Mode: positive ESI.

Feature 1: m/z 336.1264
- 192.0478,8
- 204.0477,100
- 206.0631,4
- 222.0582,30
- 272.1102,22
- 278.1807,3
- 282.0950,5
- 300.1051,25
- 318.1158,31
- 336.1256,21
C17H22NO4S+; most likely C17H21NO4S as [M+H]+. No structure assigned. RT = 4.1 min.
Annotated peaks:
  192.0478 = C10H10NOS+
  204.0477 = C11H10NOS+
  222.0582 = C11H12NO2S+
  272.1102 = C16H18NOS+ loss of CH2O2 + H2O
  282.0950 = C17H16NOS+ loss of 3 H2O
  300.1051 = C17H18NO2S+ loss of 2 H2O
  318.1158 = C17H20NO3S+ loss of H2O
  336.1256 = precursor

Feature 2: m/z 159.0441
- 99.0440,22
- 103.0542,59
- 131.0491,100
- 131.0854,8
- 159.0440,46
Ion formula C10H7O2+; adduct and structure open. RT = 3.6 min.
Annotated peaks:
  103.0542 = C8H7+ loss of C2O2
  131.0491 = C9H7O+ loss of CO
  159.0440 = precursor

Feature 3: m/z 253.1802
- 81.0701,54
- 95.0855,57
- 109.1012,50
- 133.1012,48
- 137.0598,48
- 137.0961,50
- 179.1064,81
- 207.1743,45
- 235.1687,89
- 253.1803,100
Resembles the [M+H]+ spectrum of b-Caryophyllene oxide (C=C1CCC2OC2(C)CCC2C1CC2(C)C, m/z 221.1900); the precursor differs by +O2. (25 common, 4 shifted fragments) Ion C15H25O3+, neutral C15H24O3. Treat the relationship as a lead only. RT = 4.0 min.
Annotated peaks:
  81.0701 = C6H9+
  95.0855 = C7H11+
  109.1012 = C8H13+
  137.0598 = C8H9O2+
  137.0961 = C9H13O+
  179.1064 = C11H15O2+ loss of C4H10O
  235.1687 = C15H23O2+ loss of H2O
  253.1803 = precursor

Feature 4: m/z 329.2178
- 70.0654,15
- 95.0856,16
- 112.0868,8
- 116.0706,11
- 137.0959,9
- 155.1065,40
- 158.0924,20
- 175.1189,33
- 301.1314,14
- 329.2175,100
C15H29N4O4+; most likely C15H28N4O4 as [M+H]+. No structure assigned. Likely class: Carboxylic acids and derivatives. RT = 3.0 min.
Annotated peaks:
  70.0654 = C4H8N+
  95.0856 = C7H11+
  112.0868 = C5H10N3+
  116.0706 = C5H10NO2+
  137.0959 = C9H13O+
  155.1065 = C9H15O2+
  158.0924 = C6H12N3O2+
  175.1189 = C6H15N4O2+
  329.2175 = precursor

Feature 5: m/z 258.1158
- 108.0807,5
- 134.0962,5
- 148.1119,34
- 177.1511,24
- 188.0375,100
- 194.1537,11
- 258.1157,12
Best ion formula, uncertain: C12H20NO3S+. This ion alone may not settle the call. RT = 3.4 min.
Annotated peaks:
  108.0807 = C7H10N+
  134.0962 = C9H12N+
  148.1119 = C10H14N+
  177.1511 = C12H19N+•
  188.0375 = C7H10NO3S+ loss of C5H10
  194.1537 = C12H20NO+ loss of O2S
  258.1157 = precursor

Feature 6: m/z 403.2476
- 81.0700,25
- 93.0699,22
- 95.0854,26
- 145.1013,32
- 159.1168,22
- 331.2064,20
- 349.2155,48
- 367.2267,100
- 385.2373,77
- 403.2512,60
[M+H]+ of C24H34O5. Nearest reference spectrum Dehydrocholic acid, CC(CCC(=O)O)C1CCC2C3C(=O)CC4CC(=O)CCC4(C)C3CC(=O)C12C; the fit is partial, so an isomer is as likely. (Lipids and lipid-like molecules / Steroids and steroid derivatives). RT = 3.7 min.
Annotated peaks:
  81.0700 = C6H9+
  93.0699 = C7H9+
  95.0854 = C7H11+
  159.1168 = C12H15+
  331.2064 = C24H27O+ loss of H8O4
  349.2155 = C24H29O2+ loss of 3 H2O
  367.2267 = C24H31O3+ loss of 2 H2O
  385.2373 = C24H33O4+ loss of H2O
  403.2512 = precursor

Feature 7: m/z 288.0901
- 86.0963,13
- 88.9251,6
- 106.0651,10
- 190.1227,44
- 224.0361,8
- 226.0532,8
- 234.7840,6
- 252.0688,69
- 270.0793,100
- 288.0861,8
C12H18NO5S+; most likely C12H17NO5S as [M+H]+. No structure assigned. RT = 0.5 min.
Annotated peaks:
  86.0963 = C5H12N+
  106.0651 = C7H8N+
  190.1227 = C12H16NO+ loss of H2O4S
  226.0532 = C10H12NO3S+ loss of C2H6O2
  252.0688 = C12H14NO3S+ loss of 2 H2O
  270.0793 = C12H16NO4S+ loss of H2O
Chance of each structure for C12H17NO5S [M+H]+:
  0.14 O=C(O)CCCCCNc1ccc(S(=O)(=O)O)cc1 (in silico)
  0.86 none of these

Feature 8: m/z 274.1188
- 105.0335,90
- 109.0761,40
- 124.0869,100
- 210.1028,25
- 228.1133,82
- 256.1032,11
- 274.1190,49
C14H16N3O3+; most likely C14H15N3O3 as [M+H]+. No structure assigned. RT = 0.7 min.
Annotated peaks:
  105.0335 = C7H5O+
  109.0761 = C6H9N2+
  124.0869 = C6H10N3+
  210.1028 = C13H12N3+ loss of CH2O2 + H2O
  228.1133 = C13H14N3O+ loss of CH2O2
  274.1190 = precursor
Chance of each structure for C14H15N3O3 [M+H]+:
  0.10 Cn1cnc(CC(NC(=O)c2ccccc2)C(=O)O)c1 (in silico)
  0.04 Cn1cncc1CC(NC(=O)c1ccccc1)C(=O)O (in silico)
  0.86 none of these

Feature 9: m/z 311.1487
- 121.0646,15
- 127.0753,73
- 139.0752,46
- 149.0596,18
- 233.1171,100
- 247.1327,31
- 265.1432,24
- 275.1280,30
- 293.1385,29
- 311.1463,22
C16H23O6+; most likely C16H22O6 as [M+H]+. No structure assigned. RT = 3.2 min.
Annotated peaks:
  121.0646 = C8H9O+
  127.0753 = C7H11O2+
  139.0752 = C8H11O2+
  149.0596 = C9H9O2+
  233.1171 = C14H17O3+ loss of C2H6O3
  247.1327 = C15H19O3+ loss of CH2O2 + H2O
  265.1432 = C15H21O4+ loss of CH2O2
  275.1280 = C16H19O4+ loss of 2 H2O
  293.1385 = C16H21O5+ loss of H2O
  311.1463 = precursor

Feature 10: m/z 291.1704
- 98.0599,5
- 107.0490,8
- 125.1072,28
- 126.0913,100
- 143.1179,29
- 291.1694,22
C16H23N2O3+; most likely C16H22N2O3 as [M+H]+. No structure assigned. RT = 2.7 min.
Annotated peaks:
  98.0599 = C5H8NO+
  107.0490 = C7H7O+
  125.1072 = C7H13N2+
  126.0913 = C7H12NO+
  143.1179 = C7H15N2O+
  291.1694 = precursor
Chance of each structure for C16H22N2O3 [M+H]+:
  0.21 O=C(CCc1ccc(O)cc1)NCCCN1CCCC1=O (in silico)
  0.79 none of these

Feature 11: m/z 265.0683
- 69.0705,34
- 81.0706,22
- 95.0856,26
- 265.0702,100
Ion formula C11H14NaO6+; adduct and structure open. This ion alone may not settle the call. RT = 1.0 min.
Annotated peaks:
  69.0705 = C5H9+
  81.0706 = C6H9+
  95.0856 = C7H11+
  265.0702 = precursor

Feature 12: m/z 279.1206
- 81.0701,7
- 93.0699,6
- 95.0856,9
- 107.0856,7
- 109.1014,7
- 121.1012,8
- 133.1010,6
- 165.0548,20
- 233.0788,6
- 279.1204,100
Ion formula C13H20NaO5+; adduct and structure open. This ion alone may not settle the call. RT = 4.0 min.
Annotated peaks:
  81.0701 = C6H9+
  93.0699 = C7H9+
  95.0856 = C7H11+
  107.0856 = C8H11+
  109.1014 = C8H13+
  165.0548 = C9H9O3+
  233.0788 = C11H14NaO4+ loss of C2H6O
  279.1204 = precursor

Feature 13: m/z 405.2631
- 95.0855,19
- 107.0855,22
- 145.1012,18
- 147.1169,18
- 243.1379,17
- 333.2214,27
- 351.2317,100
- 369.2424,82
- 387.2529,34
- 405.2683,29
C24H37O5+; most likely C24H36O5 as [M+H]+. No structure assigned. Likely class: Steroids and steroid derivatives. RT = 3.7 min.
Annotated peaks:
  95.0855 = C7H11+
  107.0855 = C8H11+
  243.1379 = C16H19O2+
  333.2214 = C24H29O+ loss of H8O4
  351.2317 = C24H31O2+ loss of 3 H2O
  369.2424 = C24H33O3+ loss of 2 H2O
  387.2529 = C24H35O4+ loss of H2O
  405.2683 = precursor

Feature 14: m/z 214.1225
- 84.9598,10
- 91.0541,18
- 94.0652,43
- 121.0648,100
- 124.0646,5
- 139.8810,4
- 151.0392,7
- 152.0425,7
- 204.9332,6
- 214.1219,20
Ion formula C14H16NO+; adduct and structure open. RT = 0.8 min.
Annotated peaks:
  91.0541 = C7H7+
  94.0652 = C6H8N+
  121.0648 = C8H9O+ loss of C6H7N
  214.1219 = precursor

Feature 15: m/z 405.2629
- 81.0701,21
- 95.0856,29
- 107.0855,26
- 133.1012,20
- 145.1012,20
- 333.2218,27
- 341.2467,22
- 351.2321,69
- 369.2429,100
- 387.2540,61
C24H37O5+; most likely C24H36O5 as [M+H]+. No structure assigned. Likely class: Steroids and steroid derivatives. RT = 4.0 min.
Annotated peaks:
  81.0701 = C6H9+
  95.0856 = C7H11+
  107.0855 = C8H11+
  333.2218 = C24H29O+ loss of H8O4
  341.2467 = C23H33O2+ loss of CH2O2 + H2O
  351.2321 = C24H31O2+ loss of 3 H2O
  369.2429 = C24H33O3+ loss of 2 H2O
  387.2540 = C24H35O4+ loss of H2O
Chance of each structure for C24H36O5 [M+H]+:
  0.15 12alpha-hydroxy-3,7-diketocholanic acid, CC(CCC(=O)O)C1CCC2C3C(=O)CC4CC(=O)CCC4(C)C3CC(O)C12C
  0.09 3alpha,12alpha-Dihydroxy-6-oxo-5beta-chol-7-en-24-oic Acid, CC(CCC(=O)O)C1CCC2C3=CC(=O)C4CC(O)CCC4(C)C3CC(O)C21C
  0.04 6,7-diketolithocholic acid, CC(CCC(=O)O)C1CCC2C3C(=O)C(=O)C4CC(O)CCC4(C)C3CCC12C
  0.04 3alpha-Hydroxy-1,7-dioxo-5beta-cholan-24-oic Acid, CC(CCC(=O)O)C1CCC2C3C(=O)CC4CC(O)CC(=O)C4(C)C3CCC12C
  0.03 2beta,3beta-Dihydroxy-6-oxo-5alpha-chol-7-en-24-oic acid, CC(CCC(=O)O)C1CCC2C3=CC(=O)C4CC(O)C(O)CC4(C)C3CCC21C
  0.65 none of these

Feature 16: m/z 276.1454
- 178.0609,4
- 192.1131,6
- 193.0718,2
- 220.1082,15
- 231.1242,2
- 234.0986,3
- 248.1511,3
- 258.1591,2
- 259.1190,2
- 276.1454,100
C13H18N5O2+; most likely C13H17N5O2 as [M+H]+. No structure assigned. RT = 3.3 min.
Annotated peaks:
  178.0609 = C8H8N3O2+ loss of C5H10N2
  192.1131 = C10H14N3O+ loss of C3H4N2O
  193.0718 = C8H9N4O2+ loss of C5H9N
  220.1082 = C11H14N3O2+ loss of C2H4N2
  231.1242 = C12H15N4O+ loss of CH3NO
  234.0986 = C10H12N5O2+ loss of C3H6
  248.1511 = C12H18N5O+ loss of CO
  259.1190 = C13H15N4O2+ loss of NH3
  276.1454 = precursor

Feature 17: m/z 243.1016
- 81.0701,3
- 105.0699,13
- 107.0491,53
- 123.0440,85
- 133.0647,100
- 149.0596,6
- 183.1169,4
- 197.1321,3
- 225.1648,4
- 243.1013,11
Neutral formula C15H14O3 ([M+H]+); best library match Equol, SMILES Oc1ccc(C2COc3cc(O)ccc3C2)cc1. Belongs to Isoflavonoids. RT = 4.2 min.
Annotated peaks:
  105.0699 = C8H9+
  107.0491 = C7H7O+ hydroxybenzyl
  123.0440 = C7H7O2+
  133.0647 = C9H9O+
  149.0596 = C9H9O2+ from *C1COc2cc(O)ccc2C1
  243.1013 = precursor

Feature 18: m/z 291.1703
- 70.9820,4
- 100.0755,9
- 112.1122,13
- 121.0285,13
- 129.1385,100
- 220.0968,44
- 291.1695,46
C16H23N2O3+; most likely C16H22N2O3 as [M+H]+. No structure assigned. RT = 0.6 min.
Annotated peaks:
  100.0755 = C5H10NO+
  112.1122 = C7H14N+
  121.0285 = C7H5O2+
  129.1385 = C7H17N2+
  220.0968 = C12H14NO3+ loss of C4H9N
  291.1695 = precursor

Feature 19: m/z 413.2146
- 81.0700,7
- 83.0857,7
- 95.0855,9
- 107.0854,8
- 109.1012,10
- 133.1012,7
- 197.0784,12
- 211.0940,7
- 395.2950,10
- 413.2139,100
C19H34NaO8+; most likely C19H34O8 as [M+Na]+. No structure assigned. Likely class: Fatty Acyls. RT = 4.1 min.
Annotated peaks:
  81.0700 = C6H9+
  83.0857 = C6H11+
  95.0855 = C7H11+
  107.0854 = C8H11+
  109.1012 = C8H13+
  197.0784 = C8H14NaO4+
  211.0940 = C9H16NaO4+
  413.2139 = precursor

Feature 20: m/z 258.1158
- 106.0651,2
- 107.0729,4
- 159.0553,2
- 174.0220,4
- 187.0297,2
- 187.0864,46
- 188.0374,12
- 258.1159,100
Unknown. RT = 2.0 min

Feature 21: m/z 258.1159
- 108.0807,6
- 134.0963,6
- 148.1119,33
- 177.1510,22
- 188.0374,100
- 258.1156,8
C12H20NO3S+ fits the precursor and fragments; [M+H]+ of C12H19NO3S. Structure not assigned. RT = 2.9 min.
Annotated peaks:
  108.0807 = C7H10N+
  134.0963 = C9H12N+
  148.1119 = C10H14N+
  177.1510 = C12H19N+•
  188.0374 = C7H10NO3S+ loss of C5H10
  258.1156 = precursor

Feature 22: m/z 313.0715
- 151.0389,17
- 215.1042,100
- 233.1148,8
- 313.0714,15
C12H18NaO6S+; most likely C12H18O6S as [M+Na]+. No structure assigned. RT = 3.2 min.
Annotated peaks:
  151.0389 = C8H7O3+
  215.1042 = C12H16NaO2+ loss of H2O4S
  233.1148 = C12H18NaO3+ loss of SO3
  313.0714 = precursor

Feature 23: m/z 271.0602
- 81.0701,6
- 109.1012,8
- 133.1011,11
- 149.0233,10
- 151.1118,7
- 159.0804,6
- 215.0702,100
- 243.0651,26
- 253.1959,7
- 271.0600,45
Ion formula C15H11O5+; adduct and structure open. RT = 3.8 min.
Annotated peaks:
  149.0233 = C8H5O3+
  215.0702 = C13H11O3+ loss of C2O2
  243.0651 = C14H11O4+ loss of CO
  271.0600 = precursor

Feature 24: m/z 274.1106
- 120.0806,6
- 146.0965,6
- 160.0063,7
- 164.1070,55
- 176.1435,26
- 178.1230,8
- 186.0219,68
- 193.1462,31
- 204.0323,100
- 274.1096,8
Best ion formula, uncertain: C12H20NO4S+. This ion alone may not settle the call. RT = 2.3 min.
Annotated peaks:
  120.0806 = C8H10N+
  146.0965 = C10H12N+
  160.0063 = C5H6NO3S+
  164.1070 = C10H14NO+
  176.1435 = C12H18N+ loss of H2O4S
  178.1230 = C11H16NO+ loss of CH4O3S
  186.0219 = C7H8NO3S+ loss of C5H12O
  193.1462 = C12H19NO+•
  204.0323 = C7H10NO4S+ loss of C5H10
  274.1096 = precursor

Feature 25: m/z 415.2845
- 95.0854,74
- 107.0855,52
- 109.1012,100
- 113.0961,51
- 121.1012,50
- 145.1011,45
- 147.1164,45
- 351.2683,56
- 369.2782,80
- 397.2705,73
The ion is best explained as C26H39O4+. RT = 4.0 min.
Annotated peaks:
  95.0854 = C7H11+
  107.0855 = C8H11+
  109.1012 = C8H13+
  113.0961 = C7H13O+
  351.2683 = C25H35O+ loss of CH2O2 + H2O
  369.2782 = C25H37O2+ loss of CH2O2

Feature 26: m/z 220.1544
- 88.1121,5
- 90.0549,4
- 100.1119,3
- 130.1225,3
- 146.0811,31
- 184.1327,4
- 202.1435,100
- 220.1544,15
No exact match. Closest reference: a known compound, CCCC(C)NC(C=O)C(O)C(O)C(O)CO ([M+H]+ 250.1649), shifted by -30.0106 (-CH2O). 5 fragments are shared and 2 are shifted. Formula C10H21NO4, [M+H]+. The link is tentative. RT = 0.5 min.
Annotated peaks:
  100.1119 = C6H14N+
  130.1225 = C7H16NO+ loss of C3H6O3
  184.1327 = C10H18NO2+ loss of 2 H2O
  202.1435 = C10H20NO3+ loss of H2O
  220.1544 = precursor

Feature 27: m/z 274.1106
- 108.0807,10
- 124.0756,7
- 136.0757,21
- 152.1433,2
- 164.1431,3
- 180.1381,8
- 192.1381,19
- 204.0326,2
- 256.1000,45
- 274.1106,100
C12H20NO4S+; most likely C12H19NO4S as [M+H]+. No structure assigned. RT = 3.5 min.
Annotated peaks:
  108.0807 = C7H10N+
  124.0756 = C7H10NO+
  136.0757 = C8H10NO+
  164.1431 = C11H18N+
  180.1381 = C11H18NO+ loss of CH2O3S
  192.1381 = C12H18NO+ loss of H2O3S
  256.1000 = C12H18NO3S+ loss of H2O
  274.1106 = precursor

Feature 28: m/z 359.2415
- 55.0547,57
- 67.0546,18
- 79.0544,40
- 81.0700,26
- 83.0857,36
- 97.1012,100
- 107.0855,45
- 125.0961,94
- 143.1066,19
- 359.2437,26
Ion formula C19H35O6+; adduct and structure open. This ion alone may not settle the call. RT = 4.2 min.
Annotated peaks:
  55.0547 = C4H7+
  67.0546 = C5H7+
  79.0544 = C6H7+
  81.0700 = C6H9+
  83.0857 = C6H11+
  97.1012 = C7H13+
  107.0855 = C8H11+
  125.0961 = C8H13O+
  143.1066 = C8H15O2+
  359.2437 = precursor

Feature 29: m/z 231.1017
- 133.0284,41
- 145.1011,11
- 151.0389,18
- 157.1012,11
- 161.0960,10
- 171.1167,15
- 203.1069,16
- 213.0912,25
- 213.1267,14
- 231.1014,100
Ion formula C14H15O3+; adduct and structure open. RT = 3.8 min.
Annotated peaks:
  133.0284 = C8H5O2+ loss of C6H10O
  151.0389 = C8H7O3+ loss of C6H8
  157.1012 = C12H13+ loss of C2H2O3
  161.0960 = C11H13O+ loss of C3H2O2
  203.1069 = C13H15O2+ loss of CO
  213.0912 = C14H13O2+ loss of H2O
  231.1014 = precursor

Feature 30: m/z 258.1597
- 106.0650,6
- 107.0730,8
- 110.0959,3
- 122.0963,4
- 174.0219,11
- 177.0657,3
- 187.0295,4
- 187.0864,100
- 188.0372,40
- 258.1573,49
Not annotated. RT = 2.0 min

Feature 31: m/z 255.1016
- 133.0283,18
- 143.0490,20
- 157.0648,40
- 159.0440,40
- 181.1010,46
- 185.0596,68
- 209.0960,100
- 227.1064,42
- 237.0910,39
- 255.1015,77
Ion formula C16H15O3+; adduct and structure open. RT = 4.1 min.
Annotated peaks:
  133.0283 = C8H5O2+
  143.0490 = C10H7O+
  157.0648 = C11H9O+ loss of C5H6O2
  159.0440 = C10H7O2+ loss of C6H8O
  181.1010 = C14H13+ loss of C2H2O3
  185.0596 = C12H9O2+ loss of C4H6O
  209.0960 = C15H13O+ loss of CH2O2
  227.1064 = C15H15O2+ loss of CO
  237.0910 = C16H13O2+ loss of H2O
  255.1015 = precursor

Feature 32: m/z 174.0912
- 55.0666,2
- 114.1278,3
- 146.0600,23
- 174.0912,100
C11H12NO+; most likely C11H11NO as [M+H]+. No structure assigned. RT = 1.2 min.
Annotated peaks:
  146.0600 = C9H8NO+ loss of C2H4
  174.0912 = precursor

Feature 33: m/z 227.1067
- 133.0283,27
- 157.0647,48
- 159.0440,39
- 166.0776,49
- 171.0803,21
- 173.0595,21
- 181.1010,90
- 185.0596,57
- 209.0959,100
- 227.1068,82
Ion formula C15H15O2+; adduct and structure open. RT = 4.1 min.
Annotated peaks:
  133.0283 = C8H5O2+ loss of C7H10
  157.0647 = C11H9O+ loss of C4H6O
  159.0440 = C10H7O2+ loss of C5H8
  166.0776 = C13H10+•
  171.0803 = C12H11O+ loss of C3H4O
  173.0595 = C11H9O2+ loss of C4H6
  181.1010 = C14H13+ loss of CH2O2
  185.0596 = C12H9O2+ loss of C3H6
  209.0959 = C15H13O+ loss of H2O
  227.1068 = precursor

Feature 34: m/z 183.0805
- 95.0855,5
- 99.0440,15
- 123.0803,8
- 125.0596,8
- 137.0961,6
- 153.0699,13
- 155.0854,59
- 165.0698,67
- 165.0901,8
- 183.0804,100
Ion formula C13H11O+; adduct and structure open. RT = 3.6 min.
Annotated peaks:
  153.0699 = C12H9+ loss of CH2O
  155.0854 = C12H11+ loss of CO
  165.0698 = C13H9+ loss of H2O
  183.0804 = precursor

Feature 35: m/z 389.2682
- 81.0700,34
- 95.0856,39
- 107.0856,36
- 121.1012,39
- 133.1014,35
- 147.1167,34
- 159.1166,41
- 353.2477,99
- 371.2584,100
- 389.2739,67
C24H36O4, [M+H]+: CC(CCC(=O)O)C1CCC2C3C(=O)CC4CC(=O)CCC4(C)C3CCC12C or an isomer (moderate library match). The isomer CC(CCC(=O)O)C1CCC2C3CC(=O)C4CC(=O)CCC4(C)C3CCC12C fits about as well. RT = 4.0 min.
Annotated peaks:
  81.0700 = C6H9+
  95.0856 = C7H11+
  107.0856 = C8H11+
  159.1166 = C12H15+
  353.2477 = C24H33O2+ loss of 2 H2O
  371.2584 = C24H35O3+ loss of H2O

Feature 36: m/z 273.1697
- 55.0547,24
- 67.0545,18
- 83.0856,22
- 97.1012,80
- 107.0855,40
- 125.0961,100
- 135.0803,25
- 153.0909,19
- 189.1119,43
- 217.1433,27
C14H25O5+; most likely C14H24O5 as [M+H]+. No structure assigned. RT = 4.2 min.
Annotated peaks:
  55.0547 = C4H7+
  67.0545 = C5H7+
  83.0856 = C6H11+
  97.1012 = C7H13+
  107.0855 = C8H11+
  125.0961 = C8H13O+
  135.0803 = C9H11O+
  153.0909 = C9H13O2+
  189.1119 = C9H17O4+ loss of C5H8O
  217.1433 = C11H21O4+ loss of C3H4O

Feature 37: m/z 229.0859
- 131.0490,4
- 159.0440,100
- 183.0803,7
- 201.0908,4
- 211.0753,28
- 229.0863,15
Ion formula C14H13O3+; adduct and structure open. RT = 3.5 min.
Annotated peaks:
  159.0440 = C10H7O2+ loss of C4H6O
  183.0803 = C13H11O+ loss of CH2O2
  201.0908 = C13H13O2+ loss of CO
  211.0753 = C14H11O2+ loss of H2O
  229.0863 = precursor
Chance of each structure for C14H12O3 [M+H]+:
  0.13 O=C1c2ccccc2C(=O)C23CCCCC12O3
  0.08 3-methylspiro[2,5-dihydropyran-6,2'-indene]-1',3'-dione, CC1=CCC2(OC1)C(=O)c1ccccc1C2=O
  0.06 3-[(E)-but-1-enyl]-4-hydroxynaphthalene-1,2-dione, CCC=CC1=C(O)c2ccccc2C(=O)C1=O
  0.73 none of these

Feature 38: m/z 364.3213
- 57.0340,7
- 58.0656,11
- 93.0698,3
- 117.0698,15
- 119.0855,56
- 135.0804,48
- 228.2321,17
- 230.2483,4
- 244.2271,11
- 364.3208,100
C23H42NO2+; most likely C23H42NO2 as [M]+. No structure assigned. Likely class: Benzene and substituted derivatives. RT = 4.2 min.
Annotated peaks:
  57.0340 = C3H5O+
  58.0656 = C3H8N+
  93.0698 = C7H9+
  117.0698 = C9H9+
  119.0855 = C9H11+
  135.0804 = C9H11O+
  228.2321 = C14H30NO+
  230.2483 = C14H32NO+
  244.2271 = C14H30NO2+
  364.3208 = precursor

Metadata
Source given for the study: environmental samples
Acquired on: Q Exactive
Method: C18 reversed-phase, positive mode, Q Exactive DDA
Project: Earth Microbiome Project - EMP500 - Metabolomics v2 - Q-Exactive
